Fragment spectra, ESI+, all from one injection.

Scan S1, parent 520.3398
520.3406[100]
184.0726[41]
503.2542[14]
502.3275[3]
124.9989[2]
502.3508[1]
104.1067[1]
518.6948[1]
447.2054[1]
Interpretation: [M+H]+ of LPC 18:2, C26H50NO7P (rule-based lipid annotation). RT = 1.3 min.
Peak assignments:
184.0726 = C5H15NO4P+
502.3275 = C26H49NO6P+ (H2O lost)
520.3406 = precursor

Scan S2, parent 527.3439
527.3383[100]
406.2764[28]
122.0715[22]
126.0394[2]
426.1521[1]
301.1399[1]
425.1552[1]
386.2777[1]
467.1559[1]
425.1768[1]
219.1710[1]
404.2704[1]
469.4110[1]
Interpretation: C30H47N4O2S+; most likely C30H47N4O2S as [M]+. No structure assigned. Class: Diazines. RT = 1.5 min.
Structure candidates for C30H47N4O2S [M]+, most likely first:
CCCCCC=CCC=CCCCCCCCC(=O)OCCc1sc[n+](Cc2cnc(C)nc2N)c1C (in silico) (0.13)
CCCCCC=CCC=CCCCCCCCC(=O)Nc1nc(C)ncc1C[n+]1csc(CCO)c1C (in silico) (0.06)
none of these (0.81)
Peak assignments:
122.0715 = C6H8N3+
527.3383 = precursor

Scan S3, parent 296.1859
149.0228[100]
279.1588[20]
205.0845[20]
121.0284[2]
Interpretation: Ion formula C16H26NO4+; adduct and structure open. RT = 1.5 min.
Peak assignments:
149.0228 = C8H5O3+
279.1588 = C16H23O4+ (NH3 lost)

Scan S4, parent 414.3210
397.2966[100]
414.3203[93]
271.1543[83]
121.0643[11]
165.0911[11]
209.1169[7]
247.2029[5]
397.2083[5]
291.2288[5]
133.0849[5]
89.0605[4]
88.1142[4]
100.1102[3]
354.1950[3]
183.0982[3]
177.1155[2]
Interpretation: C23H44NO5+; most likely C23H40O5 as [M+NH4]+. No structure assigned. RT = 1.6 min.
Structure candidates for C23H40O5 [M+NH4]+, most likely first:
CCCCCCC(C)(C)c1ccc(OCCOCCOCCOCCO)cc1 (0.30)
none of these (0.70)
Peak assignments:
121.0643 = C8H9O+
165.0911 = C10H13O2+
209.1169 = C12H17O3+
271.1543 = C14H23O5+
397.2966 = C23H41O5+ (NH3 lost)
414.3203 = precursor

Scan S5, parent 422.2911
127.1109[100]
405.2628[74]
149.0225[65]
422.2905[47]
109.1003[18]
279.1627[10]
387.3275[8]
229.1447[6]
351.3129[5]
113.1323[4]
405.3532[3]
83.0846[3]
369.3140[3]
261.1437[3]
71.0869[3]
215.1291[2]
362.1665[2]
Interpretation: C24H40NO5+; most likely C24H36O5 as [M+NH4]+. No structure assigned. RT = 1.8 min.
Peak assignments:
109.1003 = C8H13+
113.1323 = C8H17+
127.1109 = C8H15O+
149.0225 = C8H5O3+
229.1447 = C12H21O4+
405.2628 = C24H37O5+ (NH3 lost)
422.2905 = precursor

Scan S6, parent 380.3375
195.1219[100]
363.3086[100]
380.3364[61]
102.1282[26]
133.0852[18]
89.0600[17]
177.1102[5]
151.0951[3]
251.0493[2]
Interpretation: Ion formula C20H46NO5+; adduct and structure open. RT = 1.8 min.
Peak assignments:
195.1219 = C8H19O5+
363.3086 = C20H43O5+ (NH3 lost)
380.3364 = precursor

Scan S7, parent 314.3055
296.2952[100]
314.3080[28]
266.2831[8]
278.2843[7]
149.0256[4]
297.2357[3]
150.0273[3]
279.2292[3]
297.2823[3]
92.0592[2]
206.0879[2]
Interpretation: C19H40NO2+; most likely C19H39NO2 as [M+H]+. No structure assigned. RT = 1.9 min.
Peak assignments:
266.2831 = C18H36N+ (CH4O2 lost)
278.2843 = C19H36N+ (2 H2O lost)
296.2952 = C19H38NO+ (H2O lost)
314.3080 = precursor

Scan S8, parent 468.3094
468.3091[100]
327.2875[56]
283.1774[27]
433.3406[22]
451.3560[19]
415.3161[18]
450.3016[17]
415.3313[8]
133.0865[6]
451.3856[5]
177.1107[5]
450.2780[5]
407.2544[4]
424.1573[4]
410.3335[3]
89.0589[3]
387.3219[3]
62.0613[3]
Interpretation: Level 3: LPE 17:0 | C22H46NO7P | [M+H]+. Branching and the place of the chain on the backbone are not determined. RT = 2.0 min.
Peak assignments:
89.0589 = C4H9O2+
133.0865 = C6H13O3+
407.2544 = C20H40O6P+ (C2H7NO lost)
468.3091 = precursor

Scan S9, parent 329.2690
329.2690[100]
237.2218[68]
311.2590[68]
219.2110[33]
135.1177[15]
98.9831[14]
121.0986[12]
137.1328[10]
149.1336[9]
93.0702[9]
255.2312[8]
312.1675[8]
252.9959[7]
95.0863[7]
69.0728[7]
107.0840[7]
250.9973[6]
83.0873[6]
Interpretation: Ion formula C19H37O4+; adduct and structure open. Class: Glycerolipids. RT = 2.0 min.
Peak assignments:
93.0702 = C7H9+
95.0863 = C7H11+
135.1177 = C10H15+
137.1328 = C10H17+
219.2110 = C16H27+
237.2218 = C16H29O+ (C3H8O3 lost)
255.2312 = C16H31O2+ (C3H6O2 lost)
311.2590 = C19H35O3+ (H2O lost)
329.2690 = precursor

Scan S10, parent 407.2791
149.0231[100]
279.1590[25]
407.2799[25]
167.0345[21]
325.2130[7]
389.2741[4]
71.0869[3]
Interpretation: C24H39O5+; most likely C24H38O5 as [M+H]+. No structure assigned. RT = 2.0 min.
Peak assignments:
149.0231 = C8H5O3+
167.0345 = C8H7O4+
279.1590 = C16H23O4+
407.2799 = precursor

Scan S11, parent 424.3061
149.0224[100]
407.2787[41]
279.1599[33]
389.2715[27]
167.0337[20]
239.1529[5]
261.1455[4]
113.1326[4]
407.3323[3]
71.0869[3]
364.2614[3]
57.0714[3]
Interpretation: C24H42NO5+; most likely C24H38O5 as [M+NH4]+. No structure assigned. RT = 2.0 min.
Peak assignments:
149.0224 = C8H5O3+
167.0337 = C8H7O4+
279.1599 = C16H23O4+
407.2787 = C24H39O5+ (NH3 lost)

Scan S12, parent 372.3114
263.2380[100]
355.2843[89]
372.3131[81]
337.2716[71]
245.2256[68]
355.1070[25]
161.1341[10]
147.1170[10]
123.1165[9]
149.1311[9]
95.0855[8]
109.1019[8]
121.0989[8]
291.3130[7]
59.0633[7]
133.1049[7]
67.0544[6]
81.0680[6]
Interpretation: Lipid MG 18:2 (C21H38O4, [M+NH4]+); chains and positions are not fixed. RT = 2.3 min.
Peak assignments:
67.0544 = C5H7+
95.0855 = C7H11+
109.1019 = C8H13+
123.1165 = C9H15+
147.1170 = C11H15+
245.2256 = C18H29+
263.2380 = C18H31O+
355.2843 = C21H39O4+ (NH3 lost)
372.3131 = precursor

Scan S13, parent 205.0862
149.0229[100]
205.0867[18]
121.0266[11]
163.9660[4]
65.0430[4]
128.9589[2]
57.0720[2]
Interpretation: Ion formula C12H13O3+; adduct and structure open. RT = 2.9 min.
Peak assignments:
149.0229 = C8H5O3+ (C4H8 lost)
205.0867 = precursor

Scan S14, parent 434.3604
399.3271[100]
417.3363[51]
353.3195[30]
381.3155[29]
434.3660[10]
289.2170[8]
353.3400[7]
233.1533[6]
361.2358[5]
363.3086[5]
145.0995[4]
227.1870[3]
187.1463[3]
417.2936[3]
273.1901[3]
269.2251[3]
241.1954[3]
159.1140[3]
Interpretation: C27H48NO3+; most likely C27H44O3 as [M+NH4]+. No structure assigned. RT = 3.3 min.
Peak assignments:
233.1533 = C15H21O2+
289.2170 = C19H29O2+
353.3195 = C26H41+ (CH7NO3 lost)
353.3400 = C23H45O2+ (C4H3NO lost)
381.3155 = C27H41O+ (2 H2O + NH3 lost)
399.3271 = C27H43O2+ (H2O + NH3 lost)
417.3363 = C27H45O3+ (NH3 lost)
434.3660 = precursor

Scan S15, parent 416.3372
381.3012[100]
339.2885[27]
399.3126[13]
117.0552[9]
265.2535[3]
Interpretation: Ion formula C23H46NO5+; adduct and structure open. RT = 3.3 min.
Peak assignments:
117.0552 = C5H9O3+
339.2885 = C21H39O3+ (C2H7NO2 lost)
381.3012 = C23H41O4+ (H2O + NH3 lost)
399.3126 = C23H43O5+ (NH3 lost)

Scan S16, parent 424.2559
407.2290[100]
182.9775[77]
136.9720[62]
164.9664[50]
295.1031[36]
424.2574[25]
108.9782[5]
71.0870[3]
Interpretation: C20H42NO4S2+; most likely C20H38O4S2 as [M+NH4]+. No structure assigned. RT = 4.0 min.
Structure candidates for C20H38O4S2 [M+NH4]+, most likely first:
CCCCC(CC)COC(=O)CSSCC(=O)OCC(CC)CCCC (0.29)
CC(C)CCCCCOC(=O)CSSCC(=O)OCCCCCC(C)C (0.14)
octyl 2-[(2-octoxy-2-oxoethyl)disulfanyl]acetate, CCCCCCCCOC(=O)CSSCC(=O)OCCCCCCCC (0.07)
CCCCC(C)CCOC(=O)CSSCC(=O)OCCC(C)CCCC (0.04)
CC(C)CCC(C)COC(=O)CSSCC(=O)OCC(C)CCC(C)C (0.03)
none of these (0.43)
Peak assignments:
108.9782 = C2H5OS2+
136.9720 = C3H5O2S2+
182.9775 = C4H7O4S2+
295.1031 = C12H23O4S2+
407.2290 = C20H39O4S2+ (NH3 lost)
424.2574 = precursor

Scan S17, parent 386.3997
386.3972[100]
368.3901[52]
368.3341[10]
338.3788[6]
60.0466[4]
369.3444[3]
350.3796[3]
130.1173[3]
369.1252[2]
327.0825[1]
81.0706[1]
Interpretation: C24H52NO2+; most likely C24H51NO2 as [M+H]+. No structure assigned. RT = 4.6 min.
Peak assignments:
338.3788 = C23H48N+ (CH4O2 lost)
350.3796 = C24H48N+ (2 H2O lost)
368.3901 = C24H50NO+ (H2O lost)
386.3972 = precursor

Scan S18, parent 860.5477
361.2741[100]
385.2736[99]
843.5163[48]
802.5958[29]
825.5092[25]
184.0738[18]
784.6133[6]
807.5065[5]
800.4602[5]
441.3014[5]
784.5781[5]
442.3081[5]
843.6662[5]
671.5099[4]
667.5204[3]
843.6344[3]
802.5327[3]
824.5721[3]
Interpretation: Best ion formula, uncertain: C48H79NO10P+. RT = 4.9 min.
Peak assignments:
184.0738 = C5H15NO4P+
361.2741 = C23H37O3+
441.3014 = C28H41O4+
825.5092 = C48H74O9P+ (H2O + NH3 lost)
843.5163 = C48H76O10P+ (NH3 lost)

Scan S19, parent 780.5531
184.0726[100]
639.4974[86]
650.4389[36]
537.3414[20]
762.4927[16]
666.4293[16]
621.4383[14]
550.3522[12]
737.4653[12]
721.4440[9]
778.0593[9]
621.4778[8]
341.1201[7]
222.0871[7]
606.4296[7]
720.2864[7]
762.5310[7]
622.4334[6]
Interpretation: Lipid: PC 36:5 (C44H78NO8P, [M+H]+). RT = 4.9 min.
Peak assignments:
184.0726 = C5H15NO4P+
550.3522 = C27H53NO8P+
606.4296 = C35H61NO5P+
666.4293 = C37H63O8P+•

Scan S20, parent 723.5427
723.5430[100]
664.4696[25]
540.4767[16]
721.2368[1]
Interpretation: C39H77N2NaO6P+; most likely C39H77N2O6P as [M+Na]+. No structure assigned. Class: Sphingolipids. RT = 5.3 min.
Peak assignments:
664.4696 = C36H68NNaO6P+ (C3H9N lost)
723.5430 = precursor

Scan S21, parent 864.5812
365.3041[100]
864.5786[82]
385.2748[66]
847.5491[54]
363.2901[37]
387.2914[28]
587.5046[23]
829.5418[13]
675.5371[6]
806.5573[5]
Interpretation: Ion formula C48H83NO10P+; adduct and structure open. Class: Glycerophospholipids. RT = 5.4 min.
Peak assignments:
363.2901 = C23H39O3+
365.3041 = C23H41O3+
385.2748 = C25H37O3+
587.5046 = C38H67O4+
829.5418 = C48H78O9P+ (H2O + NH3 lost)
847.5491 = C48H80O10P+ (NH3 lost)
864.5786 = precursor

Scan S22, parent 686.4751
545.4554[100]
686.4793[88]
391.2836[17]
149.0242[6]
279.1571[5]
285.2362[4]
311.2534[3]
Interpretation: PE 32:3, C37H68NO8P, [M+H]+; phosphatidylethanolamine by its class-specific fragments. RT = 5.4 min.
Peak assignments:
149.0242 = C8H5O3+
391.2836 = C24H39O4+
545.4554 = C35H61O4+
686.4793 = precursor

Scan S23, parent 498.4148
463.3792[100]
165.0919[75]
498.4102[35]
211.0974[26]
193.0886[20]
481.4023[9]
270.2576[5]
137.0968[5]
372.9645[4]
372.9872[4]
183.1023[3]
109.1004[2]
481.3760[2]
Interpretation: C29H56NO5+; most likely C29H52O5 as [M+NH4]+. No structure assigned. RT = 5.5 min.
Peak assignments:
137.0968 = C9H13O+
165.0919 = C10H13O2+
211.0974 = C11H15O4+
463.3792 = C29H51O4+ (H2O + NH3 lost)
498.4102 = precursor

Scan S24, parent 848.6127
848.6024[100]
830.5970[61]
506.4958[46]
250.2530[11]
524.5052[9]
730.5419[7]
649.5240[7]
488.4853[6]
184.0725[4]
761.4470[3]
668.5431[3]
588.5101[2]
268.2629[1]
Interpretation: C45H86NO13+; most likely C45H85NO13 as [M+H]+. No structure assigned. RT = 5.5 min.
Peak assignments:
250.2530 = C17H32N+
488.4853 = C33H62NO+
506.4958 = C33H64NO2+
524.5052 = C33H66NO3+
649.5240 = C36H73O9+
668.5431 = C39H74NO7+
730.5419 = C44H74O8+•
830.5970 = C45H84NO12+ (H2O lost)
848.6024 = precursor

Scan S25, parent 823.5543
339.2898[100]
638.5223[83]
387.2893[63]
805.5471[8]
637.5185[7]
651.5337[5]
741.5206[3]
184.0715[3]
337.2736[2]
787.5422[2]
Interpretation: C46H80O10P+; most likely C46H79O10P as [M+H]+. No structure assigned. RT = 5.6 min.
Peak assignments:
339.2898 = C21H39O3+
387.2893 = C25H39O3+

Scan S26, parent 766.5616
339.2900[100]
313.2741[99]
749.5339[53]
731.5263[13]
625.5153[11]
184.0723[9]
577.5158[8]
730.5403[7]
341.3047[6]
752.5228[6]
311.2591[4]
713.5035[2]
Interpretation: C40H81NO10P+; most likely C40H77O10P as [M+NH4]+. No structure assigned. Class: Glycerophospholipids. RT = 5.7 min.
Peak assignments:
184.0723 = C5H15NO4P+
313.2741 = C19H37O3+
339.2900 = C21H39O3+
341.3047 = C21H41O3+
577.5158 = C37H69O4+
625.5153 = C34H74O7P+
730.5403 = C40H77NO8P+ (2 H2O lost)
731.5263 = C40H76O9P+ (H2O + NH3 lost)
749.5339 = C40H78O10P+ (NH3 lost)

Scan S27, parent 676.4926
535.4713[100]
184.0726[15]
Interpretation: Ion formula C36H71NO8P+; adduct and structure open. RT = 5.9 min.
Peak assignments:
184.0726 = C5H15NO4P+
535.4713 = C34H63O4+

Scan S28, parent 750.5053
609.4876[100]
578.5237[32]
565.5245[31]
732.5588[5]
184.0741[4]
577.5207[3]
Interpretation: [M+H]+ of PE 37:6, C42H72NO8P (rule-based lipid annotation). RT = 5.9 min.
Peak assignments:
565.5245 = C39H67NO+•
609.4876 = C40H65O4+

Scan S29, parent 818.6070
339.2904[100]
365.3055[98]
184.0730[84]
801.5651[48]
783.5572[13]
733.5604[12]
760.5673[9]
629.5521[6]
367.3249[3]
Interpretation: [M+H]+ of PC O-40:7, C48H84NO7P (rule-based lipid annotation). RT = 6.0 min.
Peak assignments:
184.0730 = C5H15NO4P+
339.2904 = C21H39O3+
365.3055 = C23H41O3+
629.5521 = C41H73O4+
760.5673 = C45H79NO6P+ (C3H6O lost)

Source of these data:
Organism: Homo sapiens
Sample: strain: HuH-7_Lok; dose: 200 µM oleate for 24 h; medium: delipidated serum DMEM; treatment: BSA-oleate; material: HuH-7_Lok liver cell line cells; genotype: non-targeting shRNA control
Project: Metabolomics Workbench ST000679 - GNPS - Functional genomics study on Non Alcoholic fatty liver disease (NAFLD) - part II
